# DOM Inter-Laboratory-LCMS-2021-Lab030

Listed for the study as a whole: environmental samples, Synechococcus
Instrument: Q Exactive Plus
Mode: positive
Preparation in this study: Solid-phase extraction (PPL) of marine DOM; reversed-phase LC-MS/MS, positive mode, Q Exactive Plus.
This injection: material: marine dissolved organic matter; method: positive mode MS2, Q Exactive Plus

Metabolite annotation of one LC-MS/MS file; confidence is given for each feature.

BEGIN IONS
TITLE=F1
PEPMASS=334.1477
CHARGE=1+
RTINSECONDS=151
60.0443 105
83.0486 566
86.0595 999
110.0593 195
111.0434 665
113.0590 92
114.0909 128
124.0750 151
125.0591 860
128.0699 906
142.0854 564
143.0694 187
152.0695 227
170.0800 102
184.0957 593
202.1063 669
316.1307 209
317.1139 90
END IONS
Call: The ion is C14H24NO8+. (p = 0.91).
Peak formulas, by exact mass: 202.1063 = C9H16NO4+; 184.0957 = C9H14NO3+; 170.0800 = C8H12NO3+; 152.0695 = C8H10NO2+; 143.0694 = C7H11O3+; 125.0591 = C7H9O2+; 113.0590 = C6H9O2+; 111.0434 = C6H7O2+; 83.0486 = C5H7O+

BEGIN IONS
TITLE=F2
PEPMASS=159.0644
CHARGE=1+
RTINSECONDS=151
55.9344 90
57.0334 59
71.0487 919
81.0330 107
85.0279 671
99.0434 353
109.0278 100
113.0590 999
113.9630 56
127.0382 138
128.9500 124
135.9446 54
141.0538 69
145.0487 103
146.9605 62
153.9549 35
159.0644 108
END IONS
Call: The ion is best explained as C7H11O4+.
Peak formulas, by exact mass: 159.0644 = C7H11O4+ (precursor); 145.0487 = C6H9O4+ (CH2 lost); 141.0538 = C7H9O3+ (H2O lost); 127.0382 = C6H7O3+ (CH4O lost); 113.0590 = C6H9O2+ (CH2O2 lost); 109.0278 = C6H5O2+ (CH6O2 lost); 99.0434 = C5H7O2+ (C2H4O2 lost); 85.0279 = C4H5O2+ (C3H6O2 lost); 81.0330 = C5H5O+ (C2H6O3 lost); 71.0487 = C4H7O+ (C3H4O3 lost); 57.0334 = C3H5O+

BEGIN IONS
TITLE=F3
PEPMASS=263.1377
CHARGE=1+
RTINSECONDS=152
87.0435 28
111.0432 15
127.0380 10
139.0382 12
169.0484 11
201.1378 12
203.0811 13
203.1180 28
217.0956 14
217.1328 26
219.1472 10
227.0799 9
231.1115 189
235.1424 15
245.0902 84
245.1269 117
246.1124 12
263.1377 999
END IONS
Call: The ion is C14H19N2O3+. Possibly formed in the source. (p = 1.00).
Peak formulas, by exact mass: 263.1377 = C14H19N2O3+ (precursor); 245.1269 = C14H17N2O2+ (H2O lost); 235.1424 = C13H19N2O2+ (CO lost); 231.1115 = C13H15N2O2+ (CH4O lost); 219.1472 = C13H19N2O+ (CO2 lost); 217.1328 = C13H17N2O+ (CH2O2 lost); 217.0956 = C12H13N2O2+ (C2H6O lost); 203.0811 = C11H11N2O2+ (C3H8O lost); 201.1378 = C13H17N2+ (CH2O3 lost); 139.0382 = C7H7O3+; 127.0380 = C6H7O3+; 111.0432 = C6H7O2+; 87.0435 = C4H7O2+

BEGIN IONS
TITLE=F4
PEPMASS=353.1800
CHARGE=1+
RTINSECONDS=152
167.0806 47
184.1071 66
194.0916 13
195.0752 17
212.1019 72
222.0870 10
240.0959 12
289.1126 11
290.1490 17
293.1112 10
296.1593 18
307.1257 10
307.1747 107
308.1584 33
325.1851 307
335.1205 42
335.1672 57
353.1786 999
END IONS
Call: The ion is C16H25N4O5+. (p = 1.00).
Peak formulas, by exact mass: 353.1786 = C16H25N4O5+ (precursor); 325.1851 = C15H25N4O4+ (CO lost); 308.1584 = C15H22N3O4+ (CH3NO lost); 307.1747 = C15H23N4O3+ (CH2O2 lost); 296.1593 = C14H22N3O4+ (C2H3NO lost); 290.1490 = C15H20N3O3+ (CH5NO2 lost); 240.0959 = C10H14N3O4+; 212.1019 = C9H14N3O3+; 195.0752 = C9H11N2O3+; 194.0916 = C9H12N3O2+; 184.1071 = C8H14N3O2+; 167.0806 = C8H11N2O2+

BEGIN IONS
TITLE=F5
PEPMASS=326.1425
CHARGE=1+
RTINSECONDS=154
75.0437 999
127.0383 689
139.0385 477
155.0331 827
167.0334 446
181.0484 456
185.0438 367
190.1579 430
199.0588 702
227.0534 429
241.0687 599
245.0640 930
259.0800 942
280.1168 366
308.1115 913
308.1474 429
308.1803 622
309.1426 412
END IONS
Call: The ion is C12H24NO9+. (p = 0.97).
Peak formulas, by exact mass: 259.0800 = C11H15O7+ (CH9NO2 lost); 245.0640 = C10H13O7+ (C2H11NO2 lost); 241.0687 = C11H13O6+ (CH11NO3 lost); 227.0534 = C10H11O6+ (C2H13NO3 lost); 199.0588 = C9H11O5+; 181.0484 = C9H9O4+; 167.0334 = C8H7O4+; 155.0331 = C7H7O4+; 139.0385 = C7H7O3+; 127.0383 = C6H7O3+; 75.0437 = C3H7O2+

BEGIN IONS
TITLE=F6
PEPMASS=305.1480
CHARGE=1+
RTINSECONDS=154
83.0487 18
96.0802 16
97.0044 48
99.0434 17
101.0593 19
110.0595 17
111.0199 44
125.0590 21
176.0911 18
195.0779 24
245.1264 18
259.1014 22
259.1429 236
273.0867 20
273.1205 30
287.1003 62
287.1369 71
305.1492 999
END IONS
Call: The ion is C16H21N2O4+. (p = 0.91).
Structure candidates for C16H20N2O4 [M+H]+, most likely first: O=C1CC2OCC=C3CN4CCC5(C(=O)O)C(N1)C2C3CC45: 0.20; other: 0.80
Peak formulas, by exact mass: 305.1492 = C16H21N2O4+ (precursor); 287.1369 = C16H19N2O3+ (H2O lost); 259.1429 = C15H19N2O2+ (CH2O2 lost); 245.1264 = C14H17N2O2+ (C2H4O2 lost); 176.0911 = C7H14NO4+; 125.0590 = C7H9O2+; 110.0595 = C6H8NO+; 101.0593 = C5H9O2+; 99.0434 = C5H7O2+; 96.0802 = C6H10N+; 83.0487 = C5H7O+

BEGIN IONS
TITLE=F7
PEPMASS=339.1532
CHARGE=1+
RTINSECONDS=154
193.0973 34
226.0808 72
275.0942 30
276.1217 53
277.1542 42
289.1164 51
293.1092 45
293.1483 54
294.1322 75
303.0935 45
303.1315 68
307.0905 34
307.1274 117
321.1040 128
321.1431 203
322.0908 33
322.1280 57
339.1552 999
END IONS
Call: The ion is C16H23N2O6+. (p = 0.94).
Structure candidates for C16H22N2O6 [M+H]+, most likely first: Pyriferine b, C=C1CCC(OC)C(=O)C1=C(O)C1(C)NC(=O)CCC(N)C(=O)O1: 0.13; other: 0.87
Peak formulas, by exact mass: 339.1552 = C16H23N2O6+ (precursor); 321.1431 = C16H21N2O5+ (H2O lost); 307.1274 = C15H19N2O5+ (CH4O lost); 303.1315 = C16H19N2O4+ (2 H2O lost); 294.1322 = C15H20NO5+ (CH3NO lost); 293.1483 = C15H21N2O4+ (CH2O2 lost); 289.1164 = C15H17N2O4+ (CH6O2 lost); 276.1217 = C15H18NO4+ (CH5NO2 lost)

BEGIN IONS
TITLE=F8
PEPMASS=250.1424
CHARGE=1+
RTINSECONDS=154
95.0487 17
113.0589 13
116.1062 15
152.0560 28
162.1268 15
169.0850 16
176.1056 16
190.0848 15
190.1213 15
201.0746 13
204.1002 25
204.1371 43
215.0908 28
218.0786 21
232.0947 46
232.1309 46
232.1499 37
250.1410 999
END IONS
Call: The ion is C14H20NO3+. (p = 0.98).
Peak formulas, by exact mass: 250.1410 = C14H20NO3+ (precursor); 232.1309 = C14H18NO2+ (H2O lost); 204.1371 = C13H18NO+ (CH2O2 lost); 204.1002 = C12H14NO2+ (C2H6O lost); 190.1213 = C12H16NO+ (C2H4O2 lost); 190.0848 = C11H12NO2+ (C3H8O lost); 176.1056 = C11H14NO+ (C3H6O2 lost); 169.0850 = C9H13O3+ (C5H7N lost); 162.1268 = C11H16N+ (C3H4O3 lost); 116.1062 = C6H14NO+; 113.0589 = C6H9O2+; 95.0487 = C6H7O+

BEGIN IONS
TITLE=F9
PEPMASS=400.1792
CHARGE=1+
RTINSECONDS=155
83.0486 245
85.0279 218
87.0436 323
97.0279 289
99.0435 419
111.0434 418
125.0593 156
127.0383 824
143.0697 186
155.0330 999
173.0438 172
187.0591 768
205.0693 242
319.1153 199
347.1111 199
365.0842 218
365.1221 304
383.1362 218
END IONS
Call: Ion C15H30NO11+, likely [M+NH4]+ of C15H26O11; structure open. Class: Organooxygen compounds. (p = 0.97).
Peak formulas, by exact mass: 205.0693 = C8H13O6+; 187.0591 = C8H11O5+; 173.0438 = C7H9O5+; 155.0330 = C7H7O4+; 143.0697 = C7H11O3+; 127.0383 = C6H7O3+; 125.0593 = C7H9O2+; 111.0434 = C6H7O2+; 99.0435 = C5H7O2+; 97.0279 = C5H5O2+; 87.0436 = C4H7O2+; 85.0279 = C4H5O2+; 83.0486 = C5H7O+

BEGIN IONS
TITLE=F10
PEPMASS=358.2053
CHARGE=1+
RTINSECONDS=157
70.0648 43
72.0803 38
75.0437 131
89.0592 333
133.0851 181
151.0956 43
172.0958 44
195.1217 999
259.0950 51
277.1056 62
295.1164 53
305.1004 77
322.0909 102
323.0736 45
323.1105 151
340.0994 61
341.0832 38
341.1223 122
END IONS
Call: Ion C14H32NO9+, likely [M+NH4]+ of C14H28O9; structure open. (p = 0.95).
Peak formulas, by exact mass: 195.1217 = C8H19O5+; 172.0958 = C8H14NO3+; 151.0956 = C6H15O4+; 133.0851 = C6H13O3+; 89.0592 = C4H9O2+; 75.0437 = C3H7O2+

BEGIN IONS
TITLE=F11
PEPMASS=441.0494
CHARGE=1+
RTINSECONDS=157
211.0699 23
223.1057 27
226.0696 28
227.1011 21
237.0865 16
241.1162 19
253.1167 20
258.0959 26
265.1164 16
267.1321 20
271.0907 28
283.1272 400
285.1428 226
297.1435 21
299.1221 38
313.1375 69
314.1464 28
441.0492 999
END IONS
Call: Not annotated.

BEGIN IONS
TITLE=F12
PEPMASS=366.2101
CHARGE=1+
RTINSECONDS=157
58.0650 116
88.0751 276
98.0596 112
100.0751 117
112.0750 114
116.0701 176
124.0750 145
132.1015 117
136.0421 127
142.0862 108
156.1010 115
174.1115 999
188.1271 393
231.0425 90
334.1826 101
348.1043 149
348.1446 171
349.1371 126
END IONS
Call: Ion C16H32NO8+, likely [M+H]+ of C16H31NO8; structure open. Class: Organooxygen compounds. (p = 0.94).
Peak formulas, by exact mass: 188.1271 = C9H18NO3+; 174.1115 = C8H16NO3+; 156.1010 = C8H14NO2+; 142.0862 = C7H12NO2+; 132.1015 = C6H14NO2+; 124.0750 = C7H10NO+; 116.0701 = C5H10NO2+; 112.0750 = C6H10NO+; 100.0751 = C5H10NO+; 98.0596 = C5H8NO+; 88.0751 = C4H10NO+; 58.0650 = C3H8N+

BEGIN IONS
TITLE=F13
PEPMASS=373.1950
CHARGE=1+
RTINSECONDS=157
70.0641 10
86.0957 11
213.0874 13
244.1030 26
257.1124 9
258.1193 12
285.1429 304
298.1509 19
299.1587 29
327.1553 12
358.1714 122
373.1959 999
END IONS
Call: Ion C17H29N2O7+, likely [M+H]+ of C17H28N2O7; structure open. Class: Carboxylic acids and derivatives. (p = 0.94).
Peak formulas, by exact mass: 373.1959 = C17H29N2O7+ (precursor); 358.1714 = C16H26N2O7+•; 299.1587 = C14H23N2O5+ (C3H6O2 lost); 285.1429 = C13H21N2O5+ (C4H8O2 lost)

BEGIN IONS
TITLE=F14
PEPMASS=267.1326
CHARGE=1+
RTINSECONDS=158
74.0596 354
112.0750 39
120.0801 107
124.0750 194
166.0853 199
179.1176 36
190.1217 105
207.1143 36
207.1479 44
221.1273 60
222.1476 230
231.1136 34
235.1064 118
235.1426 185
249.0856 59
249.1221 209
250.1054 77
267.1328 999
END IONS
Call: Ion C13H19N2O4+, likely [M+H]+ of C13H18N2O4; structure open. Class: Carboxylic acids and derivatives. (p = 0.97).
Structure candidates for C13H18N2O4 [M+H]+, most likely first: H-Thr-Phe-OH, CC(O)C(N)C(=O)NC(Cc1ccccc1)C(=O)O: 0.18; other: 0.82
Peak formulas, by exact mass: 267.1328 = C13H19N2O4+ (precursor); 250.1054 = C13H16NO4+ (NH3 lost); 249.1221 = C13H17N2O3+ (H2O lost); 235.1064 = C12H15N2O3+ (CH4O lost); 221.1273 = C12H17N2O2+ (CH2O2 lost); 190.1217 = C12H16NO+ (CH3NO3 lost); 179.1176 = C10H15N2O+ (C3H4O3 lost); 166.0853 = C9H12NO2+; 124.0750 = C7H10NO+; 120.0801 = C8H10N+; 112.0750 = C6H10NO+; 74.0596 = C3H8NO+

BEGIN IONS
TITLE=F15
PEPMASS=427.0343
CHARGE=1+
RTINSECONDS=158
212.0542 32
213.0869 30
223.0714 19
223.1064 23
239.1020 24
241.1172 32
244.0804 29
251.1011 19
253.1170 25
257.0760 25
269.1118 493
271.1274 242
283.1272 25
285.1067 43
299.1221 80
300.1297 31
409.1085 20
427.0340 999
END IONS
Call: Not annotated.

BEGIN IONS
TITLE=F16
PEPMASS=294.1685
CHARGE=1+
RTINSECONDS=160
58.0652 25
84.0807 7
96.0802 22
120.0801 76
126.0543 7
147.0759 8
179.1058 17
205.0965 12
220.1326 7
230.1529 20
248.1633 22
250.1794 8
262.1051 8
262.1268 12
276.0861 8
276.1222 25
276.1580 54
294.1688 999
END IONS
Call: The ion is C16H24NO4+. (p = 0.96).
Peak formulas, by exact mass: 294.1688 = C16H24NO4+ (precursor); 276.1580 = C16H22NO3+ (H2O lost); 250.1794 = C15H24NO2+ (CO2 lost); 248.1633 = C15H22NO2+ (CH2O2 lost); 230.1529 = C15H20NO+ (CH2O2 + H2O lost); 220.1326 = C13H18NO2+ (C3H6O2 lost); 179.1058 = C11H15O2+; 126.0543 = C6H8NO2+; 120.0801 = C8H10N+; 96.0802 = C6H10N+; 84.0807 = C5H10N+; 58.0652 = C3H8N+

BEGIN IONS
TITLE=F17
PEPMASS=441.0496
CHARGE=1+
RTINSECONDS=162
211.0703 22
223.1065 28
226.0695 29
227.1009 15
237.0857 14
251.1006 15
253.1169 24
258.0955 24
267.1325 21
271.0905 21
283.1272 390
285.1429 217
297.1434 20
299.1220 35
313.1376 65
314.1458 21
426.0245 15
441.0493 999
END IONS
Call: Not annotated.

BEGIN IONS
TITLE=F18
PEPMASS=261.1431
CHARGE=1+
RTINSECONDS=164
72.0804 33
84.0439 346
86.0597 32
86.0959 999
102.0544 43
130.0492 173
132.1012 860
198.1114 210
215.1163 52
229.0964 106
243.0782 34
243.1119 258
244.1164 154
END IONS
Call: Ion C11H21N2O5+, likely [M+H]+ of C11H20N2O5; structure open. Class: Carboxylic acids and derivatives. (p = 0.98).
Structure candidates for C11H20N2O5 [M+H]+, most likely first: gamma-Glutamylleucine, CC(C)CC(NC(=O)CCC(N)C(=O)O)C(=O)O: 0.30; gamma-Glu-Ile, CCC(C)C(NC(=O)CCC(N)C(=O)O)C(=O)O: 0.11; other: 0.59
Peak formulas, by exact mass: 244.1164 = C11H18NO5+ (NH3 lost); 198.1114 = C10H16NO3+ (CH5NO2 lost); 132.1012 = C6H14NO2+; 130.0492 = C5H8NO3+; 102.0544 = C4H8NO2+; 86.0959 = C5H12N+; 84.0439 = C4H6NO+

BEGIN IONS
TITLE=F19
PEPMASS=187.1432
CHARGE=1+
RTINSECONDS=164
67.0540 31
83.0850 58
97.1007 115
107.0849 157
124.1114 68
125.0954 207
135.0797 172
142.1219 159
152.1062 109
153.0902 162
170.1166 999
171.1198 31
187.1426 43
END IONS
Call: The ion is C9H19N2O2+. (p = 1.00).
Structure candidates for C9H18N2O2 [M+H]+, most likely first: nonanediamide, NC(=O)CCCCCCCC(N)=O: 0.37; other: 0.63
Peak formulas, by exact mass: 187.1426 = C9H19N2O2+ (precursor); 170.1166 = C9H16NO2+ (NH3 lost); 152.1062 = C9H14NO+ (H2O + NH3 lost); 142.1219 = C8H16NO+ (CH3NO lost); 125.0954 = C8H13O+ (CH6N2O lost); 124.1114 = C8H14N+ (CH5NO2 lost); 107.0849 = C8H11+ (CH8N2O2 lost); 97.1007 = C7H13+ (C2H6N2O2 lost); 83.0850 = C6H11+

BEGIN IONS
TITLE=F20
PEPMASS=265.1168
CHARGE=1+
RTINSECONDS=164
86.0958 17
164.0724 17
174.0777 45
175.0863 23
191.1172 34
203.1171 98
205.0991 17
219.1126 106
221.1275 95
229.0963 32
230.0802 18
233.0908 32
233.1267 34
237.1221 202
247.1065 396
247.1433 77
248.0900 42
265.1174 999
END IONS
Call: The ion is C13H17N2O4+. (p = 0.99).
Peak formulas, by exact mass: 265.1174 = C13H17N2O4+ (precursor); 248.0900 = C13H14NO4+ (NH3 lost); 247.1065 = C13H15N2O3+ (H2O lost); 237.1221 = C12H17N2O3+ (CO lost); 233.0908 = C12H13N2O3+ (CH4O lost); 230.0802 = C13H12NO3+ (H2O + NH3 lost); 229.0963 = C13H13N2O2+ (2 H2O lost); 221.1275 = C12H17N2O2+ (CO2 lost); 203.1171 = C12H15N2O+ (CH2O3 lost); 191.1172 = C11H15N2O+ (C2H2O3 lost); 175.0863 = C10H11N2O+ (C3H6O3 lost); 174.0777 = C10H10N2O+•; 86.0958 = C5H12N+

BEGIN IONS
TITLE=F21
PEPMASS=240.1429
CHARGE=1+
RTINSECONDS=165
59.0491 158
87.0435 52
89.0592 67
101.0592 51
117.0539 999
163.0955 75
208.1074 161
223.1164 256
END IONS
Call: The ion is C9H22NO6+. Class: Carboxylic acids and derivatives. (p = 1.00).
Peak formulas, by exact mass: 223.1164 = C9H19O6+ (NH3 lost); 163.0955 = C7H15O4+ (C2H7NO2 lost); 117.0539 = C5H9O3+; 101.0592 = C5H9O2+; 89.0592 = C4H9O2+; 87.0435 = C4H7O2+; 59.0491 = C3H7O+

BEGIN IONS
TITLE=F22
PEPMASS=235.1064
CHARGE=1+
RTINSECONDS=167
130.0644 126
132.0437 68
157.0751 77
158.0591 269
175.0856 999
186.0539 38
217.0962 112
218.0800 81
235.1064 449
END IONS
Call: Ion C12H15N2O3+, likely [M+H]+ of C12H14N2O3; structure open. (p = 0.93).
Structure candidates for C12H14N2O3 [M+H]+, most likely first: COC(=O)C(N)CC1C(=O)Nc2ccccc21 (in silico): 0.15; COC(=O)CC1c2ccccc2NC(=O)C1N: 0.05; COC(=O)C1CC2c3ccccc3NOC2N1: 0.05; COC(=O)C1CC2(O)c3ccccc3NC2N1: 0.05; other: 0.70
Peak formulas, by exact mass: 235.1064 = C12H15N2O3+ (precursor); 218.0800 = C12H12NO3+ (NH3 lost); 217.0962 = C12H13N2O2+ (H2O lost); 175.0856 = C10H11N2O+ (C2H4O2 lost); 158.0591 = C10H8NO+ (C2H7NO2 lost); 157.0751 = C10H9N2+ (C2H6O3 lost); 132.0437 = C8H6NO+; 130.0644 = C9H8N+

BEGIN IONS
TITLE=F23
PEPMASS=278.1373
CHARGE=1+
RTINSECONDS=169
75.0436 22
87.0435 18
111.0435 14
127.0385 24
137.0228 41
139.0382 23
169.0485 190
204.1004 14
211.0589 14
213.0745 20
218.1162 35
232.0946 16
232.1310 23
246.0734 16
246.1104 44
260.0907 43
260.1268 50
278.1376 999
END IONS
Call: The ion is C15H20NO4+. (p = 0.99).
Peak formulas, by exact mass: 278.1376 = C15H20NO4+ (precursor); 260.1268 = C15H18NO3+ (H2O lost); 246.1104 = C14H16NO3+ (CH4O lost); 232.1310 = C14H18NO2+ (CH2O2 lost); 232.0946 = C13H14NO3+ (C2H6O lost); 218.1162 = C13H16NO2+ (C2H4O2 lost); 204.1004 = C12H14NO2+ (C3H6O2 lost); 169.0485 = C8H9O4+; 139.0382 = C7H7O3+; 137.0228 = C7H5O3+; 127.0385 = C6H7O3+; 111.0435 = C6H7O2+; 87.0435 = C4H7O2+; 75.0436 = C3H7O2+

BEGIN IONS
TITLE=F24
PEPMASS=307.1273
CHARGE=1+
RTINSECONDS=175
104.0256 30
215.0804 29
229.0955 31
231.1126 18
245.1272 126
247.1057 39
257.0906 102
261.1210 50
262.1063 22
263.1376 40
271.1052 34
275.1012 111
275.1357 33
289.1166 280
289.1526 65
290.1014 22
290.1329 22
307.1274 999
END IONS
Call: The ion is C15H19N2O5+. Possibly formed in the source. (p = 1.00).
Peak formulas, by exact mass: 307.1274 = C15H19N2O5+ (precursor); 290.1014 = C15H16NO5+ (NH3 lost); 289.1166 = C15H17N2O4+ (H2O lost); 275.1012 = C14H15N2O4+ (CH4O lost); 263.1376 = C14H19N2O3+ (CO2 lost); 262.1063 = C14H16NO4+ (CH3NO lost); 261.1210 = C14H17N2O3+ (CH2O2 lost); 257.0906 = C14H13N2O3+ (CH6O2 lost); 247.1057 = C13H15N2O3+ (C2H4O2 lost); 245.1272 = C14H17N2O2+ (CH2O3 lost); 229.0955 = C13H13N2O2+ (C2H6O3 lost); 215.0804 = C12H11N2O2+ (C3H8O3 lost); 104.0256 = C7H4O+•

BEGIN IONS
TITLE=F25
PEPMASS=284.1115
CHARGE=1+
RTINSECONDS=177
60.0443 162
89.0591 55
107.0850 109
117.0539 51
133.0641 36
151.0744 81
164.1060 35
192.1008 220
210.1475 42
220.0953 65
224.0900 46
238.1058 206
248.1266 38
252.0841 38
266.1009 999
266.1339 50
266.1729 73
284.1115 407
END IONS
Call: Ion C13H18NO6+, likely [M+H]+ of C13H17NO6; structure open. (p = 0.88).
Peak formulas, by exact mass: 284.1115 = C13H18NO6+ (precursor); 266.1009 = C13H16NO5+ (H2O lost); 238.1058 = C12H16NO4+ (CH2O2 lost); 224.0900 = C11H14NO4+ (C2H4O2 lost); 220.0953 = C12H14NO3+ (CH2O2 + H2O lost); 192.1008 = C11H14NO2+ (C2H4O4 lost); 151.0744 = C9H11O2+; 117.0539 = C5H9O3+; 107.0850 = C8H11+; 89.0591 = C4H9O2+; 60.0443 = C2H6NO+

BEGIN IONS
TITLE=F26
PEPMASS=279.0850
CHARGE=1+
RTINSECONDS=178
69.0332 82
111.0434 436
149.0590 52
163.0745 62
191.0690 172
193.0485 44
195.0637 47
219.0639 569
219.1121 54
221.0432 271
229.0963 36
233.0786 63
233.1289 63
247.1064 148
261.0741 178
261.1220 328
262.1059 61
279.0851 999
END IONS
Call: The ion is C14H15O6+. (p = 1.00).
Peak formulas, by exact mass: 279.0851 = C14H15O6+ (precursor); 261.0741 = C14H13O5+ (H2O lost); 233.0786 = C13H13O4+ (CH2O2 lost); 221.0432 = C11H9O5+ (C3H6O lost); 219.0639 = C12H11O4+ (C2H4O2 lost); 195.0637 = C10H11O4+ (C4H4O2 lost); 193.0485 = C10H9O4+ (C4H6O2 lost); 191.0690 = C11H11O3+ (C3H4O3 lost); 163.0745 = C10H11O2+; 149.0590 = C9H9O2+; 111.0434 = C6H7O2+; 69.0332 = C4H5O+

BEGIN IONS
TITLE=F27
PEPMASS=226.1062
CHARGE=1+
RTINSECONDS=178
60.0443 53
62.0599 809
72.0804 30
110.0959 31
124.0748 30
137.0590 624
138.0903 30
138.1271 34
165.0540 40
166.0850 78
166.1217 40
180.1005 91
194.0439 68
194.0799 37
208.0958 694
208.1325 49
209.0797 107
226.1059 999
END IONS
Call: Ion C11H16NO4+, likely [M+H]+ of C11H15NO4; structure open. (p = 0.98).
Peak formulas, by exact mass: 226.1059 = C11H16NO4+ (precursor); 209.0797 = C11H13O4+ (NH3 lost); 208.0958 = C11H14NO3+ (H2O lost); 194.0799 = C10H12NO3+ (CH4O lost); 180.1005 = C10H14NO2+ (CH2O2 lost); 166.0850 = C9H12NO2+ (C2H4O2 lost); 165.0540 = C9H9O3+ (C2H7NO lost); 138.1271 = C9H16N+ (C2O4 lost); 137.0590 = C8H9O2+ (C3H7NO2 lost); 62.0599 = C2H8NO+; 60.0443 = C2H6NO+

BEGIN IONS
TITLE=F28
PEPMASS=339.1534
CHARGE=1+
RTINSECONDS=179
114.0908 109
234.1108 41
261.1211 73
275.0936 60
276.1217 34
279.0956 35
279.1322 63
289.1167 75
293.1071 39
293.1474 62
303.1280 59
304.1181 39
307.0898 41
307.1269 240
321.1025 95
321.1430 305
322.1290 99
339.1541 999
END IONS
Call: The ion is C16H23N2O6+. (p = 0.94).
Structure candidates for C16H22N2O6 [M+H]+, most likely first: Pyriferine b, C=C1CCC(OC)C(=O)C1=C(O)C1(C)NC(=O)CCC(N)C(=O)O1: 0.13; other: 0.87
Peak formulas, by exact mass: 339.1541 = C16H23N2O6+ (precursor); 321.1430 = C16H21N2O5+ (H2O lost); 307.1269 = C15H19N2O5+ (CH4O lost); 293.1474 = C15H21N2O4+ (CH2O2 lost); 289.1167 = C15H17N2O4+ (CH6O2 lost); 279.1322 = C14H19N2O4+ (C2H4O2 lost); 279.0956 = C13H15N2O5+ (C3H8O lost); 276.1217 = C15H18NO4+ (CH5NO2 lost); 261.1211 = C14H17N2O3+ (C2H6O3 lost); 234.1108 = C13H16NO3+; 114.0908 = C6H12NO+

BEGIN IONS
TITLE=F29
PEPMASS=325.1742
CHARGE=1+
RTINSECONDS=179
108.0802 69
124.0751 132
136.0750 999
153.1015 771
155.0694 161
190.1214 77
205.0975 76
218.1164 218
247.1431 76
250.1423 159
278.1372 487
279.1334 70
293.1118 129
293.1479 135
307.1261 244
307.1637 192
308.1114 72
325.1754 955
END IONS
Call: The ion is C16H25N2O5+. (p = 0.98).
Peak formulas, by exact mass: 325.1754 = C16H25N2O5+ (precursor); 307.1637 = C16H23N2O4+ (H2O lost); 293.1479 = C15H21N2O4+ (CH4O lost); 279.1334 = C14H19N2O4+ (C2H6O lost); 278.1372 = C15H20NO4+ (CH5NO lost); 250.1423 = C14H20NO3+ (C2H5NO2 lost); 247.1431 = C14H19N2O2+ (C2H6O3 lost); 218.1164 = C13H16NO2+; 190.1214 = C12H16NO+; 155.0694 = C8H11O3+; 153.1015 = C8H13N2O+; 136.0750 = C8H10NO+; 124.0751 = C7H10NO+; 108.0802 = C7H10N+
